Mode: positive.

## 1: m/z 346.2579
strong (>30%): 60.045 [C2H6NO+]
medium (5-30%): 99.080 [C6H11O+] 109.101 [C8H13+] 139.111 [C9H15O+] 142.122 [C8H16NO+] 155.106 [C9H15O2+] 160.133 [C8H18NO2+] 173.117 [C9H17O3+] 196.133 211.132 214.144 [C11H20NO3+] 232.154 [C11H22NO4+] 329.172 329.211 346.258 [C18H36NO5+ (precursor)]
weak (<5%): 145.101 177.088 187.148 [C14H19+] 201.163 305.171
Interpretation: Tentative composition C18H36NO5+. Another ion of the same compound would help confirm this. (p = 0.85). tR 241 s.

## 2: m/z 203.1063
strong (>30%): 157.101 [C12H13+ (loss of CH2O2)] 161.096 [C11H13O+ (loss of C2H2O)] 175.111 [C12H15O+ (loss of CO)] 203.106 [C13H15O2+ (precursor)]
medium (5-30%): 105.070 [C8H9+ (loss of C5H6O2)] 119.085 [C9H11+ (loss of C4H4O2)] 133.101 [C10H13+ (loss of C3H2O2)] 143.085 [C11H11+ (loss of C2H4O2)] 144.044 144.080 147.117 [C11H15+ (loss of C2O2)] 161.060 [C10H9O2+ (loss of C3H6)] 176.115 185.096 [C13H13O+ (loss of H2O)]
weak (<5%): 131.085 133.065 [C9H9O+ (loss of C4H6O)] 142.077 147.080 159.080 [C11H11O+ (loss of C2H4O)] 162.099
Interpretation: Composition C13H15O2+; not identified further. (p = 1.00). tR 241 s.

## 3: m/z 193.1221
strong (>30%): 99.044 [C5H7O2+ (loss of C7H10)] 133.101 [C10H13+ (loss of C2H4O2)] 147.117 [C11H15+ (loss of CH2O2)] 193.122 [C12H17O2+ (precursor)]
medium (5-30%): 71.049 [C4H7O+] 105.070 [C8H9+ (loss of C4H8O2)] 119.085 [C9H11+ (loss of C3H6O2)] 175.111 [C12H15O+ (loss of H2O)]
weak (<5%): 91.054 93.070 [C7H9+] 107.085 134.104 148.039 157.101 [C12H13+ (loss of 2 H2O)]
Interpretation: Composition C12H17O2+; not identified further. (p = 1.00). tR 241 s.

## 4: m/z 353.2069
strong (>30%): 95.085 [C7H11+] 97.101 [C7H13+] 123.080 [C8H11O+] 140.070 [C7H10NO2+] 141.066 [C6H9N2O2+] 165.127 [C11H17O+] 264.159 [C15H22NO3+ (loss of C3H7NO2)] 353.204 [C18H29N2O5+ (precursor)]
medium (5-30%): 55.054 [C4H7+] 69.070 [C5H9+] 112.076 [C6H10NO+] 113.071 [C5H9N2O+] 115.086 [C5H11N2O+] 141.090 [C8H13O2+] 142.086 [C7H12NO2+] 161.092 [C6H13N2O3+] 187.071 [C7H11N2O4+] 229.118 [C10H17N2O4+] 257.113 [C11H17N2O5+ (loss of C7H12)] 272.067 282.170 [C15H24NO4+ (loss of C3H5NO)] 334.209
Interpretation: Composition C18H29N2O5+; not identified further. (p = 0.93). tR 243 s.

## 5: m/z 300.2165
strong (>30%): 81.070 [C6H9+] 99.080 [C6H11O+] 109.101 [C8H13+] 139.075 [C8H11O2+] 247.169 [C16H23O2+ (loss of 2 H2O + NH3)] 265.179 [C16H25O3+ (loss of H2O + NH3)] 283.059
medium (5-30%): 85.065 [C5H9O+] 95.085 [C7H11+] 107.085 [C8H11+] 119.085 [C9H11+] 121.101 145.101 [C11H13+] 147.044 [C9H7O2+] 159.116 [C12H15+] 163.072 165.091 [C10H13O2+] 173.096 187.148 [C14H19+] 201.163 [C15H21+ (loss of CH9NO4)] 219.174 [C15H23O+ (loss of CH7NO3)] 229.158 [C16H21O+ (loss of H9NO3)]
Interpretation: Ion C16H30NO4+, likely [M+NH4]+ of C16H26O4; structure open. (p = 0.99). tR 236 s.

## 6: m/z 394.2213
strong (>30%): 132.065 [C5H10NO3+] 145.101 [C11H13+] 199.148 [C15H19+] 217.158 [C15H21O+] 245.153 [C16H21O2+] 263.164 [C16H23O3+] 394.221 [C21H32NO6+ (precursor)]
medium (5-30%): 114.055 [C5H8NO2+] 119.085 [C9H11+] 121.101 133.101 [C10H13+] 147.117 [C11H15+] 157.101 [C12H13+] 159.116 [C12H15+] 163.111 [C11H15O+] 171.116 [C13H15+] 173.132 [C13H17+] 189.127 [C13H17O+] 201.127 [C14H17O+] 201.163 [C15H21+] 219.137 [C14H19O2+] 227.143 [C16H19O+]
Interpretation: Composition C21H32NO6+; not identified further. (p = 1.00). tR 240 s.

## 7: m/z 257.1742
strong (>30%): 193.158 [C13H21O+ (loss of CH2O2 + H2O)] 221.153 [C14H21O2+ (loss of 2 H2O)] 239.163 [C14H23O3+ (loss of H2O)]
medium (5-30%): 71.085 [C5H11+] 79.054 [C6H7+] 95.085 [C7H11+] 97.065 [C6H9O+] 99.080 [C6H11O+] 109.101 [C8H13+] 113.059 [C6H9O2+] 119.085 [C9H11+] 123.080 [C8H11O+] 125.059 [C7H9O2+] 127.111 [C8H15O+] 137.096 [C9H13O+] 155.106 [C9H15O2+] 161.132 [C12H17+ (loss of C2H8O4)] 175.148 [C13H19+ (loss of CH6O4)] 194.162 197.153 [C12H21O2+ (loss of C2H4O2)] 217.085 226.091
Interpretation: Composition C14H25O4+; not identified further. (p = 1.00). tR 238 s.

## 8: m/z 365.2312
strong (>30%): 109.101 [C8H13+] 119.085 [C9H11+] 121.101 123.044 [C7H7O2+] 145.101 [C11H13+] 159.116 [C12H15+] 187.148 [C14H19+] 189.163 [C14H21+] 201.163 [C15H21+] 221.116 [C13H17O3+] 311.199 [C21H27O2+ (loss of 3 H2O)] 329.210 [C21H29O3+ (loss of 2 H2O)] 347.220 [C21H31O4+ (loss of H2O)]
medium (5-30%): 81.070 [C6H9+] 95.085 [C7H11+] 107.085 [C8H11+] 133.101 [C10H13+] 141.054 [C7H9O3+] 147.117 [C11H15+] 205.158 [C14H21O+] 243.137 365.232 [C21H33O5+ (precursor)]
Interpretation: Composition C21H33O5+; not identified further. (p = 1.00). tR 239 s.

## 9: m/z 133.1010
strong (>30%): 105.070 [C8H9+ (loss of C2H4)] 133.101 [C10H13+ (precursor)]
medium (5-30%): 79.054 [C6H7+ (loss of C4H6)] 91.054 [C7H7+ (loss of C3H6)] 106.065 131.085
weak (<5%): 86.096 93.070 [C7H9+ (loss of C3H4)] 106.073
Interpretation: Composition C10H13+; not identified further. (p = 1.00) Possibly an in-source product of scan 3. tR 243 s.

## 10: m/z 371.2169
strong (>30%): 90.055 [C3H8NO2+] 97.101 [C7H13+] 123.080 [C8H11O+] 161.092 [C6H13N2O3+] 165.127 [C11H17O+] 266.175 [C15H24NO3+] 282.170 [C15H24NO4+ (loss of C3H7NO2)] 300.180 [C15H26NO5+ (loss of C3H5NO)] 371.218 [C18H31N2O6+ (precursor)]
medium (5-30%): 88.039 [C3H6NO2+] 95.085 [C7H11+] 115.086 [C5H11N2O+] 125.096 [C8H13O+] 140.070 [C7H10NO2+] 142.086 [C7H12NO2+] 143.081 [C6H11N2O2+] 158.081 [C7H12NO3+] 159.076 [C6H11N2O3+] 167.143 [C11H19O+] 186.076 [C8H12NO4+] 205.122 [C13H17O2+] 223.132 [C13H19O3+]
Interpretation: Composition C18H31N2O6+; not identified further. Another ion of the same compound would help confirm this. (p = 0.91). tR 242 s.

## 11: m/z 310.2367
strong (>30%): 310.237 [C18H32NO3+ (precursor)]
medium (5-30%): 80.049 [C5H6N+] 81.070 [C6H9+] 125.096 [C8H13O+] 178.122 [C11H16NO+] 196.133 [C11H18NO2+] 292.226 [C18H30NO2+ (loss of H2O)]
weak (<5%): 67.054 [C5H7+] 83.085 [C6H11+] 93.070 [C7H9+] 95.085 [C7H11+] 107.085 [C8H11+] 109.101 [C8H13+] 114.091 [C6H12NO+] 121.101 133.101 [C10H13+] 160.111 [C11H14N+] 241.154 269.149 273.184 275.200 [C18H27O2+ (loss of H2O + NH3)] 291.195
Interpretation: Composition C18H32NO3+; not identified further. (p = 0.99). tR 238 s.

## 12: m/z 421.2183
strong (>30%): 421.219 [C21H34NaO7+ (precursor)]
medium (5-30%): 403.208 [C21H32NaO6+ (loss of H2O)]
weak (<5%): 125.021 247.166 [C14H24NaO2+] 289.177 [C16H26NaO3+] 319.187 [C17H28NaO4+] 320.192 385.200 402.194 404.210
Interpretation: Ion C21H34NaO7+, likely [M+Na]+ of C21H34O7; structure open. (p = 0.97). tR 237 s.

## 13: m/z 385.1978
strong (>30%): 245.151 [C14H22NaO2+] 385.198 [C21H30NaO5+ (precursor)]
medium (5-30%): 163.036 [C7H8NaO3+] 367.187 [C21H28NaO4+ (loss of H2O)]
weak (<5%): 81.070 [C6H9+] 93.070 [C7H9+] 95.085 [C7H11+] 105.070 [C8H9+] 107.085 [C8H11+] 109.101 [C8H13+] 119.085 [C9H11+] 121.101 133.101 [C10H13+] 135.116 [C10H15+] 145.101 [C11H13+] 147.117 [C11H15+] 159.117 [C12H15+] 227.141 [C14H20NaO+] 246.155 330.213 366.249 368.189
Interpretation: Ion C21H30NaO5+, likely [M+Na]+ of C21H30O5; structure open. (p = 0.96). tR 242 s.

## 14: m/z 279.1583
strong (>30%): 95.085 [C7H11+] 119.085 [C9H11+] 133.101 [C10H13+] 145.101 [C11H13+] 173.096 [C12H13O+] 215.143 [C15H19O+ (loss of CH2O2 + H2O)] 221.117 [C13H17O3+ (loss of C3H6O)] 233.153 [C15H21O2+ (loss of CH2O2)] 243.137 [C16H19O2+ (loss of 2 H2O)] 261.147 [C16H21O3+ (loss of H2O)] 279.159 [C16H23O4+ (precursor)]
medium (5-30%): 81.070 [C6H9+] 93.070 [C7H9+] 121.101 139.075 [C8H11O2+] 149.023 [C8H5O3+] 157.101 [C12H13+] 159.116 [C12H15+] 173.132 [C13H17+] 197.132 [C15H17+ (loss of CH6O4)] 201.127 [C14H17O+ (loss of C2H6O3)] 203.106 [C13H15O2+ (loss of C3H8O2)]
Interpretation: Ion C16H23O4+, likely [M+H]+ of C16H22O4; structure open. (p = 0.80). tR 240 s.

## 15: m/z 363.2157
strong (>30%): 107.085 [C8H11+] 109.101 [C8H13+] 119.085 [C9H11+] 133.101 [C10H13+] 145.101 [C11H13+] 147.117 [C11H15+] 159.116 [C12H15+] 187.148 [C14H19+] 201.163 [C15H21+] 327.195 [C21H27O3+ (loss of 2 H2O)] 345.205 [C21H29O4+ (loss of H2O)] 363.217 [C21H31O5+ (precursor)]
medium (5-30%): 81.070 [C6H9+] 87.044 [C4H7O2+] 95.085 [C7H11+] 121.101 123.044 [C7H7O2+] 157.101 [C12H13+] 205.158 [C14H21O+] 231.174 [C16H23O+] 259.132 [C16H19O3+] 309.183 [C21H25O2+ (loss of 3 H2O)]
Interpretation: Composition C21H31O5+; not identified further. (p = 1.00). tR 240 s.

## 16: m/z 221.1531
strong (>30%): 119.085 [C9H11+] 149.096 [C10H13O+ (loss of C4H8O)] 161.132 [C12H17+ (loss of C2H4O2)] 175.111 [C12H15O+ (loss of C2H6O)] 185.132 [C14H17+ (loss of 2 H2O)] 203.143 [C14H19O+ (loss of H2O)] 221.153 [C14H21O2+ (precursor)]
medium (5-30%): 81.070 [C6H9+] 93.070 [C7H9+] 95.085 [C7H11+] 105.070 [C8H9+] 107.085 [C8H11+] 121.101 131.085 [C10H11+ (loss of C4H10O2)] 133.101 [C10H13+ (loss of C4H8O2)] 147.080 [C10H11O+ (loss of C4H10O)] 147.117 [C11H15+ (loss of C3H6O2)] 157.101 [C12H13+ (loss of C2H8O2)] 161.096 [C11H13O+ (loss of C3H8O)] 175.148 [C13H19+ (loss of CH2O2)] 193.158 [C13H21O+ (loss of CO)] 203.106
Interpretation: Composition C14H21O2+; not identified further. (p = 0.99). tR 236 s.

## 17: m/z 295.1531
strong (>30%): 109.065 [C7H9O+] 121.065 [C8H9O+] 129.054 [C6H9O3+] 137.059 [C8H9O2+] 149.059 [C9H9O2+] 259.132 [C16H19O3+ (loss of 2 H2O)] 295.153 [C16H23O5+ (precursor)]
medium (5-30%): 79.054 [C6H7+] 81.070 [C6H9+] 93.070 [C7H9+] 105.070 [C8H9+] 107.049 [C7H7O+] 111.044 [C6H7O2+] 147.080 [C10H11O+] 147.117 [C11H15+] 163.075 [C10H11O2+] 167.070 [C9H11O3+] 175.075 [C11H11O2+] 213.127 [C15H17O+ (loss of CH6O4)] 231.137 [C15H19O2+ (loss of CH2O2 + H2O)] 241.122 [C16H17O2+ (loss of 3 H2O)] 277.143 [C16H21O4+ (loss of H2O)]
Interpretation: Ion C16H23O5+, likely [M+H]+ of C16H22O5; structure open. (p = 0.93). tR 239 s.

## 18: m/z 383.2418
strong (>30%): 107.085 [C8H11+] 109.101 [C8H13+] 119.085 [C9H11+] 121.101 133.101 [C10H13+] 141.054 [C7H9O3+] 143.106 [C8H15O2+] 145.101 [C11H13+] 147.117 [C11H15+] 159.116 [C12H15+] 187.148 [C14H19+] 189.164 [C14H21+] 201.163 [C15H21+] 205.158 [C14H21O+] 311.200 [C21H27O2+ (loss of H8O4)] 329.210 [C21H29O3+ (loss of 3 H2O)] 343.151 347.221 [C21H31O4+ (loss of 2 H2O)]
medium (5-30%): 81.070 [C6H9+] 95.085 [C7H11+] 123.044 [C7H7O2+] 127.111 [C8H15O+]
Interpretation: Composition C21H35O6+; not identified further. (p = 1.00). tR 233 s.

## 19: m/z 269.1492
strong (>30%): 195.149 [C11H19N2O+ (loss of C2H2O3)] 223.144 [C12H19N2O2+ (loss of CH2O2)] 241.154 [C12H21N2O3+ (loss of CO)] 269.150 [C13H21N2O4+ (precursor)]
medium (5-30%): 84.081 [C5H10N+] 96.081 [C6H10N+] 121.064 [C8H9O+] 149.059 [C9H9O2+] 163.072 167.154 [C10H19N2+] 177.088 187.111 233.116 242.158
weak (<5%): 98.096 [C6H12N+] 113.059 196.152 205.122 207.098 209.133 215.106 251.139
Interpretation: Composition C13H21N2O4+; not identified further. (p = 0.97). tR 239 s.

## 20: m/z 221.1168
strong (>30%): 161.096 [C11H13O+ (loss of C2H4O2)] 175.111 [C12H15O+ (loss of CH2O2)] 203.106 [C13H15O2+ (loss of H2O)] 221.117 [C13H17O3+ (precursor)]
medium (5-30%): 105.070 [C8H9+] 119.085 [C9H11+] 133.101 [C10H13+ (loss of C3H4O3)] 143.085 [C11H11+ (loss of C2H6O3)] 147.117 [C11H15+ (loss of C2H2O3)] 157.101 [C12H13+ (loss of CH2O2 + H2O)] 176.115 177.127 [C12H17O+ (loss of CO2)] 179.106 [C11H15O2+ (loss of C2H2O)] 193.122 [C12H17O2+ (loss of CO)] 193.158
weak (<5%): 99.044 121.101 159.117 [C12H15+ (loss of CH2O3)] 161.060 162.099 185.096 [C13H13O+ (loss of 2 H2O)] 204.110
Interpretation: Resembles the [M+H]+ spectrum of Terrecyclic Acid (C=C1C(=O)CC2C3CCC(C(=O)O)C12CC3(C)C, m/z 249.1485); the precursor differs by -C2H4. Ion C13H17O3+, neutral C13H16O3. Treat the relationship as a lead only. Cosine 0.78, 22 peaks. Co-elutes with scan 14, which gives this ion as a fragment: possibly formed in the source. tR 240 s.

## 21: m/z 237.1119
strong (>30%): 173.096 [C12H13O+ (loss of CH2O2 + H2O)] 191.106 [C12H15O2+ (loss of CH2O2)]
medium (5-30%): 81.070 [C6H9+] 93.070 [C7H9+] 95.085 [C7H11+] 99.044 [C5H7O2+] 121.101 131.085 [C10H11+] 142.050 145.101 [C11H13+ (loss of C2H4O4)] 149.096 [C10H13O+ (loss of C3H4O3)] 159.080 [C11H11O+ (loss of C2H6O3)] 159.116 [C12H15+ (loss of CH2O4)] 170.044 176.070 176.106 177.091 [C11H13O2+ (loss of C2H4O2)] 177.126 201.090 [C13H13O2+ (loss of 2 H2O)] 219.101 [C13H15O3+ (loss of H2O)] 219.137 219.173
Interpretation: Composition C13H17O4+; not identified further. (p = 1.00). tR 233 s.

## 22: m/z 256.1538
strong (>30%): 175.111 [C12H15O+ (loss of CH7NO3)] 193.122 [C12H17O2+ (loss of CH5NO2)] 203.106 [C13H15O2+ (loss of 2 H2O + NH3)] 221.117 [C13H17O3+ (loss of H2O + NH3)] 239.127 [C13H19O4+ (loss of NH3)]
medium (5-30%): 99.044 [C5H7O2+] 119.085 [C9H11+] 133.101 [C10H13+] 157.101 [C12H13+ (loss of CH9NO4)] 161.096 [C11H13O+ (loss of C2H9NO3)] 177.127 [C12H17O+ (loss of CH5NO3)] 179.106 222.120 240.131
weak (<5%): 147.117 [C11H15+] 176.115 193.158 194.126 204.110 221.153
Interpretation: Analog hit: Ambrosic acid | C=C(C(=O)O)C1CC2(C)C(=O)CCC23OC1CC3C | [M+NH4]+ | delta -26.0157 | -C2H2. Ion C13H22NO4+, neutral C13H18O4. The scaffold is a hypothesis. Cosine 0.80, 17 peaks. tR 240 s.

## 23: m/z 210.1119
strong (>30%): 154.049 [C7H8NO3+ (loss of C4H8)]
medium (5-30%): 112.039 [C5H6NO2+ (loss of C6H10O)] 164.106 [C10H14NO+ (loss of CH2O2)] 168.065 [C8H10NO3+ (loss of C3H6)] 210.112 [C11H16NO3+ (precursor)]
weak (<5%): 150.055 155.053
Interpretation: Ion C11H16NO3+, likely [M+H]+ of C11H15NO3; structure open. (p = 0.87). tR 238 s.

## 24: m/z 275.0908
strong (>30%): 257.080 [C15H13O4+ (loss of H2O)] 275.091 [C15H15O5+ (precursor)]
medium (5-30%): 198.067 201.091 [C13H13O2+ (loss of C2H2O3)] 211.075 [C14H11O2+ (loss of CH2O2 + H2O)] 213.091 [C14H13O2+ (loss of CH2O3)] 229.085 [C14H13O3+ (loss of CH2O2)] 239.070 [C15H11O3+ (loss of 2 H2O)] 258.084
weak (<5%): 69.033 95.085 105.070 119.085 133.101 147.117 151.039 197.059 215.070 231.101 [C14H15O3+ (loss of CO2)]
Interpretation: Composition C15H15O5+; not identified further. (p = 1.00). tR 234 s.

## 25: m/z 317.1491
strong (>30%): 148.075 [C9H10NO+]
medium (5-30%): 120.081 [C8H10N+] 299.138 [C17H19N2O3+ (loss of H2O)]
weak (<5%): 149.079 255.135
Interpretation: Tentative composition C17H21N2O4+. (p = 0.81). tR 232 s.

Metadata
Organism or sample type: Alternaria
MS platform: Q Exactive
Preparation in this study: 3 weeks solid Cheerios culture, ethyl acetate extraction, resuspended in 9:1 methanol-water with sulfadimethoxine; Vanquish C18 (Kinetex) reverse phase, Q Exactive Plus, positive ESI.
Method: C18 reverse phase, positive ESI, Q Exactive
Extract: ethyl acetate
Material: fungal culture extract
Time: 3 weeks
Study: Chemical and Genetic Fungal Diversity
